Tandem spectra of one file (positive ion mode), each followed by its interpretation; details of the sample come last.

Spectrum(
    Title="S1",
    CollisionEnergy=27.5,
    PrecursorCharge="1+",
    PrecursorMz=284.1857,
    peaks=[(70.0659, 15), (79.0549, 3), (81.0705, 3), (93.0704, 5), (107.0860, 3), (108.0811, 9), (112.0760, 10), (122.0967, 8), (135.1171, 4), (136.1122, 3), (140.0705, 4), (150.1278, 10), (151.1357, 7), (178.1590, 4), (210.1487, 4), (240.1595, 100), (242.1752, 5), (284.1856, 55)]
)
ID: Assigned ions: 240.1595 C13H22NO3+, 150.1278 C10H16N+, 122.0967 C8H12N+, 112.0760 C6H10NO+, 108.0811 C7H10N+, 70.0659 C4H8N+. The ion is C15H26NO4+. (p = 0.98).

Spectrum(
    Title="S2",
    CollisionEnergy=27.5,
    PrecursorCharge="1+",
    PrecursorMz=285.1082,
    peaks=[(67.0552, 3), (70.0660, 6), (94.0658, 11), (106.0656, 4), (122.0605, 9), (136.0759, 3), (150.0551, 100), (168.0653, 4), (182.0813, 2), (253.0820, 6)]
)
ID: Fragment formulas: 253.0820 C11H13N2O5+, 150.0551 C8H8NO2+, 122.0605 C7H8NO+, 94.0658 C6H8N+. The ion is C12H17N2O6+. (p = 0.93).

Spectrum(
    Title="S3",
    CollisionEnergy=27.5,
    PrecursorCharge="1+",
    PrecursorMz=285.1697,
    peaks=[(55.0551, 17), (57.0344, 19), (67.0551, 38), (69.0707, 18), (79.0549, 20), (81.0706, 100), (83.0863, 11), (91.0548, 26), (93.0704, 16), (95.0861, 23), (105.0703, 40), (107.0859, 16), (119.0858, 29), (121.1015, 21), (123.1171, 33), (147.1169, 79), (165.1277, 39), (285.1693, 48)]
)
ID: Main product ions: 165.1277 C11H17O+, 147.1169 C11H15+, 123.1171 C9H15+, 105.0703 C8H9+, 81.0706 C6H9+, 67.0551 C5H7+. The ion is C15H25O5+. (p = 0.99).

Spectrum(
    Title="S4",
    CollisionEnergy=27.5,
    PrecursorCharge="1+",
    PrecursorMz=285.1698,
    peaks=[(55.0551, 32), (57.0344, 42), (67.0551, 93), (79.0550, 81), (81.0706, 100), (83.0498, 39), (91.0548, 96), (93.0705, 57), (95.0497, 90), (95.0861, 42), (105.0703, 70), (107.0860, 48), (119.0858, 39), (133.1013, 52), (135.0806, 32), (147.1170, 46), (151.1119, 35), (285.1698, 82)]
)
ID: Assigned ions: 91.0548 C7H7+, 81.0706 C6H9+, 67.0551 C5H7+. The ion is C15H25O5+. (p = 1.00).

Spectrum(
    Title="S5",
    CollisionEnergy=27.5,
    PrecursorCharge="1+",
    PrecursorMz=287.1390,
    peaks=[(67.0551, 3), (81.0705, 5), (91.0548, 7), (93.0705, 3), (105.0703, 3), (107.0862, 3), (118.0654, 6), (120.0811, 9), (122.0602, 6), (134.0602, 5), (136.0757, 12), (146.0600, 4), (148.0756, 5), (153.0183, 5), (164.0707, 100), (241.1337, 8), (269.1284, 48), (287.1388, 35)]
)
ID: Peaks explained: 269.1284 C16H17N2O2+, 164.0707 C9H10NO2+. Ion C16H19N2O3+, likely [M+H]+ of C16H18N2O3; structure open. (p = 0.72).

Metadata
Species named by the depositors: Raphanus sativus
Instrument: Q Exactive
Title: Reference metabolome of Raphanus sativus, several tissues, redundant spectra removed
